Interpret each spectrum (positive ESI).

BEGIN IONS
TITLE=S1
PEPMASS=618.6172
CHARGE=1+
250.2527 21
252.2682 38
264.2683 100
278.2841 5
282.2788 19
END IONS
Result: Head-group and chain ions give ceramide: Cer 18:1;O2/23:0, C41H81NO3, [M+H-H2O]+. It comes off at 59.6 min.
Peaks:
  250.2527 = C17H32N+
  252.2682 = C17H34N+
  264.2683 = C18H34N+
  278.2841 = C19H36N+
  282.2788 = C18H36NO+

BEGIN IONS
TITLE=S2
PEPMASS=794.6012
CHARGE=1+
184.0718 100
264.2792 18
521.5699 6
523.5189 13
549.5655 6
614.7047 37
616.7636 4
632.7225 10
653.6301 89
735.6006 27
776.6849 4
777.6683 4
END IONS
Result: ether phosphatidylcholine; PC O-38:5; C46H84NO7P; [M+H]+. Only the total of carbons and double bonds is known. It comes off at 59.2 min.

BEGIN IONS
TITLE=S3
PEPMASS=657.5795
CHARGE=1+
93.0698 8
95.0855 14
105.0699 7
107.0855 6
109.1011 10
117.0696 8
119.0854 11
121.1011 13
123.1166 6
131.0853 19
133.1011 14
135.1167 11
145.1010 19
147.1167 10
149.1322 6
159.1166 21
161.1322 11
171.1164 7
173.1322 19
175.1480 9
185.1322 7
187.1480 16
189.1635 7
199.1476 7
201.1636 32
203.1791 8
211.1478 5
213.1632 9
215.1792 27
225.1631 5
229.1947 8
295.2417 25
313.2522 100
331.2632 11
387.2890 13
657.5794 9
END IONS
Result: Ion formula C43H77O4+; adduct and structure open. Likely class: Glycerolipids. (p = 1.00). It comes off at 57.2 min.
Peaks:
  93.0698 = C7H9+
  95.0855 = C7H11+
  105.0699 = C8H9+
  107.0855 = C8H11+
  109.1011 = C8H13+
  117.0696 = C9H9+
  119.0854 = C9H11+
  121.1011 = C9H13+
  123.1166 = C9H15+
  131.0853 = C10H11+
  133.1011 = C10H13+
  135.1167 = C10H15+
  145.1010 = C11H13+
  147.1167 = C11H15+
  149.1322 = C11H17+
  159.1166 = C12H15+
  161.1322 = C12H17+
  171.1164 = C13H15+
  173.1322 = C13H17+
  175.1480 = C13H19+
  185.1322 = C14H17+
  187.1480 = C14H19+
  189.1635 = C14H21+
  199.1476 = C15H19+
  201.1636 = C15H21+
  203.1791 = C15H23+
  211.1478 = C16H19+
  213.1632 = C16H21+
  215.1792 = C16H23+
  225.1631 = C17H21+
  229.1947 = C17H25+
  295.2417 = C22H31+
  313.2522 = C22H33O+
  331.2632 = C22H35O2+
  387.2890 = C25H39O3+
  657.5794 = C43H77O4+ precursor

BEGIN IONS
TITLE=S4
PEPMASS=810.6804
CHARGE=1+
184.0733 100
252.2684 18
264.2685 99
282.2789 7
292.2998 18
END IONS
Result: Fragments are those of a hexosylceramide. Mass fits HexCer 18:1;O2/24:1, C48H91NO8, as [M+H]+. Double-bond positions are not determined. It comes off at 57.8 min.
Peaks:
  252.2684 = C17H34N+
  264.2685 = C18H34N+
  282.2789 = C18H36NO+
  292.2998 = C20H38N+

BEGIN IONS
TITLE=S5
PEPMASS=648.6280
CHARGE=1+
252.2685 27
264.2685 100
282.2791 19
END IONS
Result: Lipid: Cer 18:1;O2/24:1 (C42H81NO3, [M+H]+). Double-bond positions are not determined. It comes off at 57.0 min.
Peaks:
  252.2685 = C17H34N+
  264.2685 = C18H34N+
  282.2791 = C18H36NO+

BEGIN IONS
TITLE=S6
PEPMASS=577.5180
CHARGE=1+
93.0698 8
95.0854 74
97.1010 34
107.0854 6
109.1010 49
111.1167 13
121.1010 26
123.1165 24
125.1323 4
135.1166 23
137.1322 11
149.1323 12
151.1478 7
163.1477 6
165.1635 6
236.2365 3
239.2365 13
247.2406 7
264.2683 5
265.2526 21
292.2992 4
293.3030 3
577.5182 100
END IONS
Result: Ion formula C37H69O4+; adduct and structure open. Likely class: Glycerolipids. (p = 1.00). It comes off at 55.3 min.
Peaks:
  93.0698 = C7H9+
  95.0854 = C7H11+
  97.1010 = C7H13+
  107.0854 = C8H11+
  109.1010 = C8H13+
  111.1167 = C8H15+
  121.1010 = C9H13+
  123.1165 = C9H15+
  125.1323 = C9H17+
  135.1166 = C10H15+
  137.1322 = C10H17+
  149.1323 = C11H17+
  151.1478 = C11H19+
  163.1477 = C12H19+
  165.1635 = C12H21+
  239.2365 = C16H31O+
  247.2406 = C18H31+
  265.2526 = C18H33O+
  577.5182 = C37H69O4+ precursor

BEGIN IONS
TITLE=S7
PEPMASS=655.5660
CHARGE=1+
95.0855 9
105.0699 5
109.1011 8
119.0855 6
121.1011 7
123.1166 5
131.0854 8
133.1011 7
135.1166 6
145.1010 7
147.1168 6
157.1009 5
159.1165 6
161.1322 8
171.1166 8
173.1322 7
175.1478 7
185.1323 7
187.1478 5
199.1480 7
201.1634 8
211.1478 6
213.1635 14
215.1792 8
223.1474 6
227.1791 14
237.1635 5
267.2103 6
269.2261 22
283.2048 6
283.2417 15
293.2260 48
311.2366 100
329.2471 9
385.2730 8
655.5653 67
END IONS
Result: Ion formula C43H75O4+; adduct and structure open. Likely class: Glycerolipids. (p = 0.99). It comes off at 56.3 min.
Peaks:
  95.0855 = C7H11+
  105.0699 = C8H9+
  109.1011 = C8H13+
  119.0855 = C9H11+
  121.1011 = C9H13+
  123.1166 = C9H15+
  131.0854 = C10H11+
  133.1011 = C10H13+
  135.1166 = C10H15+
  145.1010 = C11H13+
  147.1168 = C11H15+
  157.1009 = C12H13+
  159.1165 = C12H15+
  161.1322 = C12H17+
  171.1166 = C13H15+
  173.1322 = C13H17+
  175.1478 = C13H19+
  185.1323 = C14H17+
  187.1478 = C14H19+
  199.1480 = C15H19+
  201.1634 = C15H21+
  211.1478 = C16H19+
  213.1635 = C16H21+
  215.1792 = C16H23+
  223.1474 = C17H19+
  227.1791 = C17H23+
  237.1635 = C18H21+
  267.2103 = C20H27+
  269.2261 = C20H29+
  283.2048 = C20H27O+
  283.2417 = C21H31+
  293.2260 = C22H29+
  311.2366 = C22H31O+
  329.2471 = C22H33O2+
  385.2730 = C25H37O3+
  655.5653 = C43H75O4+ precursor

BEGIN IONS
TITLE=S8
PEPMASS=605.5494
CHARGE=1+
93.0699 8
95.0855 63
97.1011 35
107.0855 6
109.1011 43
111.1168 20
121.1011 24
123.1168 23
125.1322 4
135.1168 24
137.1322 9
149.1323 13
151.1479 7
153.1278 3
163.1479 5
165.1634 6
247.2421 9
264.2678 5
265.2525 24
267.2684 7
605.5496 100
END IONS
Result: Likely formula C39H74O5 ([M+H-H2O]+, ion C39H73O4+). Likely class: Glycerolipids. (p = 0.95). It comes off at 59.2 min.
Peaks:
  93.0699 = C7H9+
  95.0855 = C7H11+
  97.1011 = C7H13+
  107.0855 = C8H11+
  109.1011 = C8H13+
  111.1168 = C8H15+
  121.1011 = C9H13+
  123.1168 = C9H15+
  125.1322 = C9H17+
  135.1168 = C10H15+
  137.1322 = C10H17+
  149.1323 = C11H17+
  151.1479 = C11H19+
  153.1278 = C10H17O+
  163.1479 = C12H19+
  165.1634 = C12H21+
  247.2421 = C18H31+
  265.2525 = C18H33O+
  267.2684 = C18H35O+
  605.5496 = C39H73O4+ precursor

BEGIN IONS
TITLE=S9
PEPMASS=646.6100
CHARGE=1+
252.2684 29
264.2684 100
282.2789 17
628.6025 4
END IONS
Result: Head-group and chain ions give ceramide: Cer 18:1;O2/24:2, C42H79NO3, [M+H]+. It comes off at 55.9 min.
Peaks:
  252.2684 = C17H34N+
  264.2684 = C18H34N+
  282.2789 = C18H36NO+
  628.6025 = C42H78NO2+ (loss of H2O)

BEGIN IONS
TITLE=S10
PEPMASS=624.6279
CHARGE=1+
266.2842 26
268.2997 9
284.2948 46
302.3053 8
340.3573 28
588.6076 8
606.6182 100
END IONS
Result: C40H81NO3, seen as [M+H]+: Cer 40:0;O2. Compound class: ceramide. It comes off at 59.0 min.
Peaks:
  266.2842 = C18H36N+
  268.2997 = C18H38N+
  284.2948 = C18H38NO+
  302.3053 = C18H40NO2+
  340.3573 = C22H46NO+
  588.6076 = C40H78NO+ (loss of 2 H2O)
  606.6182 = C40H80NO2+ (loss of H2O)

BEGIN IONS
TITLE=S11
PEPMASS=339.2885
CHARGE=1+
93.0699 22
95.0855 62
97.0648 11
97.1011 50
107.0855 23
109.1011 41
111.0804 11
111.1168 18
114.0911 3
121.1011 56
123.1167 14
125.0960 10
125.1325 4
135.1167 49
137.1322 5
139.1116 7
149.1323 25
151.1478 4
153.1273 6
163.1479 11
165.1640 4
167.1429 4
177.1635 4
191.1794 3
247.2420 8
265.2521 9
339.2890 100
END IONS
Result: Ion formula C21H39O3+; adduct and structure open. (p = 1.00). It comes off at 56.4 min.
Peaks:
  93.0699 = C7H9+
  95.0855 = C7H11+
  97.0648 = C6H9O+
  97.1011 = C7H13+
  107.0855 = C8H11+
  109.1011 = C8H13+
  111.0804 = C7H11O+
  111.1168 = C8H15+
  121.1011 = C9H13+
  123.1167 = C9H15+
  125.0960 = C8H13O+
  125.1325 = C9H17+
  135.1167 = C10H15+
  137.1322 = C10H17+
  139.1116 = C9H15O+
  149.1323 = C11H17+
  151.1478 = C11H19+
  153.1273 = C10H17O+
  163.1479 = C12H19+
  165.1640 = C12H21+
  167.1429 = C11H19O+
  177.1635 = C13H21+
  191.1794 = C14H23+
  247.2420 = C18H31+ (loss of C3H8O3)
  265.2521 = C18H33O+ (loss of C3H6O2)
  339.2890 = C21H39O3+ precursor

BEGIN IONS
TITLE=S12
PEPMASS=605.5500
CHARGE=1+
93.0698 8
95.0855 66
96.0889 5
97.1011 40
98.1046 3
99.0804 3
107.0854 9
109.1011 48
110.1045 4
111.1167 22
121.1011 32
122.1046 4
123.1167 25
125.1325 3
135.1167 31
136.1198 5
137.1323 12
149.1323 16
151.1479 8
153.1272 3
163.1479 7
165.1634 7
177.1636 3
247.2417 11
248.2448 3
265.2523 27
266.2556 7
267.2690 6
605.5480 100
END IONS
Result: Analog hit: DG 34:1 | [M+H-H2O]+ | delta +28.0313 | +C2H4. That gives C39H73O4+. The link is tentative. It comes off at 53.4 min.
Peaks:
  93.0698 = C7H9+
  95.0855 = C7H11+
  97.1011 = C7H13+
  99.0804 = C6H11O+
  107.0854 = C8H11+
  109.1011 = C8H13+
  111.1167 = C8H15+
  121.1011 = C9H13+
  123.1167 = C9H15+
  125.1325 = C9H17+
  135.1167 = C10H15+
  137.1323 = C10H17+
  149.1323 = C11H17+
  151.1479 = C11H19+
  163.1479 = C12H19+
  165.1634 = C12H21+
  177.1636 = C13H21+
  247.2417 = C18H31+
  265.2523 = C18H33O+
  267.2690 = C18H35O+
  605.5480 = C39H73O4+ precursor

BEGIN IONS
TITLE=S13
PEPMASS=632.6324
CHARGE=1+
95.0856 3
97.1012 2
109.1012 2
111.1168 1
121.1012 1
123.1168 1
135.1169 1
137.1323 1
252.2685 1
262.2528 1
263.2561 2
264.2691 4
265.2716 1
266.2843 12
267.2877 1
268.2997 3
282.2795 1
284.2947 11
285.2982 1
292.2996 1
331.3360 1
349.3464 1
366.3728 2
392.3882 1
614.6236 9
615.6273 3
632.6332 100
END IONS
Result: Level 3: Cer 42:1;O2 | C42H83NO3 | [M+H-H2O]+. It comes off at 58.5 min.
Peaks:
  95.0856 = C7H11+
  97.1012 = C7H13+
  109.1012 = C8H13+
  111.1168 = C8H15+
  121.1012 = C9H13+
  123.1168 = C9H15+
  135.1169 = C10H15+
  137.1323 = C10H17+
  252.2685 = C17H34N+
  262.2528 = C18H32N+
  264.2691 = C18H34N+
  266.2843 = C18H36N+
  268.2997 = C18H38N+
  282.2795 = C18H36NO+
  284.2947 = C18H38NO+
  292.2996 = C20H38N+
  331.3360 = C24H43+
  349.3464 = C24H45O+
  366.3728 = C24H48NO+
  392.3882 = C26H50NO+
  614.6236 = C42H80NO+ (loss of H2O)
  632.6332 = C42H82NO2+ precursor

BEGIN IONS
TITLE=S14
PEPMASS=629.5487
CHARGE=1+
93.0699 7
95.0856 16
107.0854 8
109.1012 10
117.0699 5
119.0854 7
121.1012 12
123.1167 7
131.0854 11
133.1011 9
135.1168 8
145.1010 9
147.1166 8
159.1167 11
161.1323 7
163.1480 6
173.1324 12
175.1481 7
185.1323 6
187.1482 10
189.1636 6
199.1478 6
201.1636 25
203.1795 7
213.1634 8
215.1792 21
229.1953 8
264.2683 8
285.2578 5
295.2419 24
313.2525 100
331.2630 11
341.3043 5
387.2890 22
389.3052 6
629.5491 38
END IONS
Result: Ion formula C41H73O4+; adduct and structure open. Likely class: Glycerolipids. (p = 1.00). It comes off at 53.7 min.
Peaks:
  93.0699 = C7H9+
  95.0856 = C7H11+
  107.0854 = C8H11+
  109.1012 = C8H13+
  117.0699 = C9H9+
  119.0854 = C9H11+
  121.1012 = C9H13+
  123.1167 = C9H15+
  131.0854 = C10H11+
  133.1011 = C10H13+
  135.1168 = C10H15+
  145.1010 = C11H13+
  147.1166 = C11H15+
  159.1167 = C12H15+
  161.1323 = C12H17+
  163.1480 = C12H19+
  173.1324 = C13H17+
  175.1481 = C13H19+
  185.1323 = C14H17+
  187.1482 = C14H19+
  189.1636 = C14H21+
  199.1478 = C15H19+
  201.1636 = C15H21+
  203.1795 = C15H23+
  213.1634 = C16H21+
  215.1792 = C16H23+
  229.1953 = C17H25+
  285.2578 = C21H33+
  295.2419 = C22H31+
  313.2525 = C22H33O+
  331.2630 = C22H35O2+
  341.3043 = C21H41O3+
  387.2890 = C25H39O3+
  389.3052 = C25H41O3+
  629.5491 = C41H73O4+ precursor

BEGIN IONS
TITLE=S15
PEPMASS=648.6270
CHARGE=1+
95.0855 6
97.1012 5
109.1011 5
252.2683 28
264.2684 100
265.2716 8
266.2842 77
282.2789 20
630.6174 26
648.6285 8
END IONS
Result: Fragments are those of a ceramide. Mass fits Cer 18:1;O2/24:1, C42H81NO3, as [M+H]+. It comes off at 55.7 min.
Peaks:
  95.0855 = C7H11+
  97.1012 = C7H13+
  109.1011 = C8H13+
  252.2683 = C17H34N+
  264.2684 = C18H34N+
  266.2842 = C18H36N+
  282.2789 = C18H36NO+
  630.6174 = C42H80NO2+ (loss of H2O)
  648.6285 = C42H82NO3+ precursor

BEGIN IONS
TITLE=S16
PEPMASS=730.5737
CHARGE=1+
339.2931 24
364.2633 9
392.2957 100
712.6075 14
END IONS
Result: Ion formula C41H81NO7P+; adduct and structure open. Likely class: Glycerophospholipids. (p = 0.97). It comes off at 53.7 min.
Peaks:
  339.2931 = C24H37N+•
  364.2633 = C25H34NO+
  392.2957 = C27H38NO+

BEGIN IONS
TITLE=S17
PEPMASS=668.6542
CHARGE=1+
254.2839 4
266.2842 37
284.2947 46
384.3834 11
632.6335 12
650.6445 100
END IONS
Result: Likely formula C42H85NO4 ([M+H]+, ion C42H86NO4+). Likely class: Sphingolipids. (p = 1.00). It comes off at 58.2 min.
Peaks:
  254.2839 = C17H36N+
  266.2842 = C18H36N+
  284.2947 = C18H38NO+
  384.3834 = C24H50NO2+
  632.6335 = C42H82NO2+ (loss of 2 H2O)
  650.6445 = C42H84NO3+ (loss of H2O)

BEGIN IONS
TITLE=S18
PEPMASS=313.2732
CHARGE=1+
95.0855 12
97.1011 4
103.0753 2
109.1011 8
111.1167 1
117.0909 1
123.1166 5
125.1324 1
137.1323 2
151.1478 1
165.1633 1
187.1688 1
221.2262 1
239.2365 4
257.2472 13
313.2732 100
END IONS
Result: Ion formula C19H37O3+; adduct and structure open. Likely class: Glycerolipids. (p = 1.00). It comes off at 56.6 min.
Peaks:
  95.0855 = C7H11+
  97.1011 = C7H13+
  103.0753 = C5H11O2+
  109.1011 = C8H13+
  111.1167 = C8H15+
  117.0909 = C6H13O2+
  123.1166 = C9H15+
  125.1324 = C9H17+
  137.1323 = C10H17+
  151.1478 = C11H19+
  165.1633 = C12H21+
  187.1688 = C11H23O2+
  221.2262 = C16H29+ (loss of C3H8O3)
  239.2365 = C16H31O+ (loss of C3H6O2)
  257.2472 = C16H33O2+ (loss of C3H4O)
  313.2732 = C19H37O3+ precursor

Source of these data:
Source: Homo sapiens
Acquired on: LTQ Orbitrap Velos
Preparation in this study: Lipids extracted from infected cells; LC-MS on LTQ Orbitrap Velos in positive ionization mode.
Treatment: icSARS-CoV delta ORF6 mutant infection
Strain: 2B4
Material: cells
Dose: MOI 5
Method: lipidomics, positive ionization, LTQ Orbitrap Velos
Time: 0 h post-infection
Dataset: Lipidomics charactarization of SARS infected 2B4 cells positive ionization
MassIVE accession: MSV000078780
